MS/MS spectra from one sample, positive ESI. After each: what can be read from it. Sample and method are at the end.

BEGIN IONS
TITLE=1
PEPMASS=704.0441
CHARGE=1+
644.014 999 C18H18ClF3NO19+ (CH4N2O lost)
645.008 205 C17H17ClF3N2O19+ (C2H5NO lost)
473.813 130
187.101 124 C9H16ClN2+
189.133 120
606.379 120
484.989 116
529.032 108
550.711 104
548.968 102
END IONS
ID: Formula only (level 4): C19H21ClF3N3O20, [M+H]+. Observed at 4.1 min.

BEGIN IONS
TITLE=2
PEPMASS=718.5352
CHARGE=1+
577.520 999 C37H69O4+
578.519 448
184.075 267
237.895 120
95.086 118 C7H11+
371.249 112
579.530 112
251.161 109
575.495 107
376.253 104
END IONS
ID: The ion is C39H77NO8P+. Class: Glycerophospholipids. Estimated probability 0.94. Observed at 7.8 min.

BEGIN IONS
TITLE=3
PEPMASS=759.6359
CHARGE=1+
184.072 999 C5H15NO4P+
185.078 163
366.131 136
195.001 103
759.640 100 C43H88N2O6P+ precursor
600.505 99
161.010 93
284.925 88
147.071 82
521.460 82
END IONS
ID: Lipid: SM 38:1;O2 (C43H87N2O6P, [M+H]+). Only the total of carbons and double bonds is known. Observed at 8.1 min.

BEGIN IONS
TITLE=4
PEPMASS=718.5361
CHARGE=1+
577.515 999
184.073 188 C5H15NO4P+
578.525 169 C33H73NO4P+
239.232 141
575.501 137 C37H67O4+
265.249 121
579.527 118
125.133 104 C9H17+
109.101 95 C8H13+
576.504 85
END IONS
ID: The ion is C39H77NO8P+. Class: Glycerophospholipids. Estimated probability 0.98. Observed at 8.3 min.

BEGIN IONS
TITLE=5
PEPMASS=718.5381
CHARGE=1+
577.519 999 C37H69O4+
575.497 499
578.523 488
184.075 108 C12H10NO+
339.288 99 C21H39O3+
576.498 96
239.237 86 C16H31O+
282.276 85
85.103 77 C6H13+
135.115 76
END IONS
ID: The ion is C39H77NO8P+. Estimated probability 0.99. Observed at 8.3 min.

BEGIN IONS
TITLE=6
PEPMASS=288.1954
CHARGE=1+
175.063 999
288.195 760 C18H26NO2+ precursor
188.070 258 C11H10NO2+
147.069 240
186.054 190
146.062 136
189.078 124
176.067 103
286.172 98
202.085 95 C12H12NO2+ (C6H14 lost)
END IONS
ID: The ion is C18H26NO2+. Class: Quinolines and derivatives. Estimated probability 0.98. Observed at 8.8 min.

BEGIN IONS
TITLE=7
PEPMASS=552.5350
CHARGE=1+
264.269 999 C18H34N+
265.272 224
550.625 201
252.272 175
282.276 154
185.086 143
250.254 136 C17H32N+
95.086 134 C7H11+
150.134 120
550.772 120
END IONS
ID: Level 3: Cer 18:1;O2/17:0 | C35H69NO3 | [M+H]+. Double-bond positions are not determined. Observed at 9.4 min.

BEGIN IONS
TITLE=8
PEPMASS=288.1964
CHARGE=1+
175.064 999
288.196 777 C18H26NO2+ precursor
146.059 395 C9H8NO+
188.070 343 C11H10NO2+
186.056 304
176.067 274
147.068 242
286.177 153
189.078 127
133.051 120
END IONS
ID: The ion is C18H26NO2+. Estimated probability 0.99. Observed at 11.5 min.

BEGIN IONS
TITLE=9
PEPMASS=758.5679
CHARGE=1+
184.075 999
87.034 155
265.246 151
441.332 151 C22H50O6P+
185.081 141 C9H13O4+
355.135 121
756.506 117
545.513 111 C33H69O5+
186.075 109 C8H12NO4+
394.353 107
END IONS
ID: The ion is C42H81NO8P+. Estimated probability 0.99. Observed at 11.7 min.

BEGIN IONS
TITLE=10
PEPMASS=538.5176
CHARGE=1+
264.268 999 C18H34N+
282.282 262
265.271 240
252.268 158 C17H34N+
256.265 145 C16H34NO+
311.296 92 C20H39O2+
283.286 82
520.508 80 C34H66NO2+ (H2O lost)
266.282 67
371.158 67
END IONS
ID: ceramide; Cer 18:1;O2/16:0; C34H67NO3; [M+H]+. Double-bond positions are not determined. Observed at 12.5 min.

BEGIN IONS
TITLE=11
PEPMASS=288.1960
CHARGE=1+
175.062 999
288.196 967 C18H26NO2+ precursor
186.055 578
188.070 406 C11H10NO2+
146.061 200 C9H8NO+
286.179 200
176.068 199
189.080 172
202.084 147
147.067 133
END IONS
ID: The ion is C18H26NO2+. Class: Quinolines and derivatives. Estimated probability 1.00. Observed at 12.5 min.

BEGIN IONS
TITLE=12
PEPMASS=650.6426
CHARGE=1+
264.268 999 C18H34N+
265.274 330
282.279 303 C18H36NO+
252.270 270 C17H34N+
232.954 125
647.435 124
605.606 111
635.680 102
102.092 100 C5H12NO+
647.513 96
END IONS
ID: Cer 18:1;O2/24:0, C42H83NO3, [M+H]+; ceramide by its class-specific fragments. Observed at 12.8 min.

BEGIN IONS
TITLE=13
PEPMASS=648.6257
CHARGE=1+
264.268 999 C18H34N+
282.282 387
265.271 260
632.618 136
252.266 134 C17H34N+
600.607 105 C41H78NO+ (CH4O2 lost)
253.269 97
283.277 94
292.293 88
117.098 81
END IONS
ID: Cer 18:1;O2/24:1, C42H81NO3, [M+H]+; ceramide by its class-specific fragments. Observed at 12.8 min.

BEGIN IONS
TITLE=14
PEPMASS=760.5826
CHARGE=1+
184.073 999 C5H15NO4P+
760.586 149 C42H83NO8P+ precursor
671.545 137
185.081 111 C9H13O4+
490.768 104
274.273 100 C16H36NO2+
508.317 95
153.022 89
123.114 86
604.633 86
END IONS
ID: Lipid: PC 34:1 (C42H82NO8P, [M+H]+). Observed at 13.4 min.

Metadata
Source given for the study: Homo sapiens
Acquired on: maXis
Preparation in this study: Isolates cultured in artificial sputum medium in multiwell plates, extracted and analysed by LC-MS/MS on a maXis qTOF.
Medium: artificial sputum medium
Material: culture
Dataset: CF Strains ASM Media
MassIVE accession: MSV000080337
